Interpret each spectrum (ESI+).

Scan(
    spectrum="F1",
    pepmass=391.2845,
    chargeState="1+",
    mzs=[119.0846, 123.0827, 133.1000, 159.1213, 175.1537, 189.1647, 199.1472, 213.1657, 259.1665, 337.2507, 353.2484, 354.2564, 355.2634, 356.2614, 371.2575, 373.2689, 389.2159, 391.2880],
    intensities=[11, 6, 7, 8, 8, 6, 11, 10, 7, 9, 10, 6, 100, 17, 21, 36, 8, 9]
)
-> The ion is C24H39O4+. May be an in-source fragment. Estimated probability 1.00. RT 277 s.
Annotated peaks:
m/z 391.2880 precursor
m/z 355.2634 C24H35O2+ (loss of 2 H2O)
m/z 337.2507 C24H33O+ (loss of 3 H2O)
m/z 199.1472 C15H19+ (loss of C9H20O4)
m/z 189.1647 C14H21+
m/z 119.0846 C9H11+

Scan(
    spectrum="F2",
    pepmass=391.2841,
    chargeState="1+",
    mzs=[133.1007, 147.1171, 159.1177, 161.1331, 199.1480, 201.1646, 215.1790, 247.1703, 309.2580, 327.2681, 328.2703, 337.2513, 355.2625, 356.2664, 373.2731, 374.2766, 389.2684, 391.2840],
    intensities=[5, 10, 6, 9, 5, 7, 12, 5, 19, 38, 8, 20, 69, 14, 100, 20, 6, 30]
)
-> The ion is C24H39O4+. Likely class: Steroids and steroid derivatives. Estimated probability 1.00. RT 291 s.
Annotated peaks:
m/z 391.2840 precursor
m/z 373.2731 C24H37O3+ (loss of H2O)
m/z 355.2625 C24H35O2+ (loss of 2 H2O)
m/z 337.2513 C24H33O+ (loss of 3 H2O)
m/z 327.2681 C23H35O+ (loss of CH2O2 + H2O)
m/z 309.2580 C23H33+ (loss of CH6O4)
m/z 247.1703 C16H23O2+ (loss of C8H16O2)
m/z 215.1790 C16H23+ (loss of C8H16O4)
m/z 201.1646 C15H21+ (loss of C9H18O4)
m/z 199.1480 C15H19+ (loss of C9H20O4)
m/z 161.1331 C12H17+
m/z 159.1177 C12H15+
m/z 147.1171 C11H15+
m/z 133.1007 C10H13+

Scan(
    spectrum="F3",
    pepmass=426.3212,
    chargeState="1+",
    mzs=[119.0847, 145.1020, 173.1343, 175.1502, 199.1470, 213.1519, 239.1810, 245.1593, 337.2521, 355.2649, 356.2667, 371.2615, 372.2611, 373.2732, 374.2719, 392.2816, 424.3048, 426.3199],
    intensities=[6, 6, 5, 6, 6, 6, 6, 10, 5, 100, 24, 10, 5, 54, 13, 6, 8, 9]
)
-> Level 3: C24H40O5 | [M+NH4]+ | cholic acid or isomer | CC(CCC(=O)O)C1CCC2C3C(O)CC4CC(O)CCC4(C)C3CC(O)C12C. RT 279 s.
Annotated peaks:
m/z 426.3199 precursor
m/z 373.2732 C24H37O3+ (loss of 2 H2O + NH3)
m/z 355.2649 C24H35O2+ (loss of H9NO3)
m/z 337.2521 C24H33O+ (loss of H11NO4)
m/z 199.1470 C15H19+
m/z 145.1020 C11H13+
m/z 119.0847 C9H11+

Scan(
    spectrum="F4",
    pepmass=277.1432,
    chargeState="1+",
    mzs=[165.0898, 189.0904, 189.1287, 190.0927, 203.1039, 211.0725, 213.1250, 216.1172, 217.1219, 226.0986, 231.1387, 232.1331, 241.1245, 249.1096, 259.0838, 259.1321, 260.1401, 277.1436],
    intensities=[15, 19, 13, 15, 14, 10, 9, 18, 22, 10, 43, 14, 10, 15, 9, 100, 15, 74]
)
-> The ion is C16H21O4+. Estimated probability 0.98. RT 281 s.
Annotated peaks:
m/z 277.1436 precursor
m/z 260.1401 C16H20O3+•
m/z 259.1321 C16H19O3+ (loss of H2O)
m/z 231.1387 C15H19O2+ (loss of CH2O2)
m/z 217.1219 C14H17O2+ (loss of C2H4O2)
m/z 189.0904 C12H13O2+ (loss of C4H8O2)

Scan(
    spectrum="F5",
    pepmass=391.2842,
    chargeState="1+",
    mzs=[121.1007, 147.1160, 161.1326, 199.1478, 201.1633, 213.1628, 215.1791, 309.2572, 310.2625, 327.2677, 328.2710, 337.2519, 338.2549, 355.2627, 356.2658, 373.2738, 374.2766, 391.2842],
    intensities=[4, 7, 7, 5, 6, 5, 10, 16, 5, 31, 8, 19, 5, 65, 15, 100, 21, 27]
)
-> The ion is C24H39O4+. Likely class: Steroids and steroid derivatives. Estimated probability 1.00. RT 291 s.
Annotated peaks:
m/z 391.2842 precursor
m/z 373.2738 C24H37O3+ (loss of H2O)
m/z 355.2627 C24H35O2+ (loss of 2 H2O)
m/z 337.2519 C24H33O+ (loss of 3 H2O)
m/z 327.2677 C23H35O+ (loss of CH2O2 + H2O)
m/z 309.2572 C23H33+ (loss of CH6O4)
m/z 215.1791 C16H23+ (loss of C8H16O4)
m/z 213.1628 C16H21+ (loss of C8H18O4)
m/z 201.1633 C15H21+ (loss of C9H18O4)
m/z 199.1478 C15H19+ (loss of C9H20O4)
m/z 161.1326 C12H17+
m/z 147.1160 C11H15+
m/z 121.1007 C9H13+

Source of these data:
Sample origin: Homo sapiens
MS platform: maXis impact HD
Sample: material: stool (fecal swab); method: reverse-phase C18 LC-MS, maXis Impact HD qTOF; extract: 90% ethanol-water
Study: American Gut Phase 1 - Metabolomics
Accession: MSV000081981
